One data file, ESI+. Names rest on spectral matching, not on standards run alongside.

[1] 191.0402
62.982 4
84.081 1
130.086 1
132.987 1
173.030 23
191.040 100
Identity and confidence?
Unassigned. Retention 17 s.

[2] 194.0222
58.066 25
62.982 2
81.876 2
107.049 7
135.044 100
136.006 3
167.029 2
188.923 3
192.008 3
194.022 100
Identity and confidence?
No annotation. Retention 23 s.

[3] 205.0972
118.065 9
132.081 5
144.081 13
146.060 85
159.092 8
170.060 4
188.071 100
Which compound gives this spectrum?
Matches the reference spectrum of Tryptophan. Formula C11H12N2O2, ion [M+H]+, structure NC(Cc1c[nH]c2ccccc12)C(=O)O. The spectrum does not separate it from O=C(O)CNCc1c[nH]c2ccccc12. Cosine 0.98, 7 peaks. Retention 69 s.
Assigned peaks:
188.071 = C11H10NO2+ loss of NH3
170.060 = C11H8NO+ loss of H2O + NH3
159.092 = C10H11N2+ loss of CH2O2
146.060 = C9H8NO+ loss of C2H5NO
144.081 = C10H10N+ loss of CH3NO2
132.081 = C9H10N+ loss of C2H3NO2
118.065 = C8H8N+ loss of C3H5NO2

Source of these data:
Source: Mus musculus
Acquired on: Q Exactive
This injection: extract: 80% methanol; material: blood serum; method: C18 RP UHPLC, Q Exactive, positive mode; treatment: LCMV infection (lymphocytic choriomeningitis virus)
Project: Lab Serum Samples 11122019
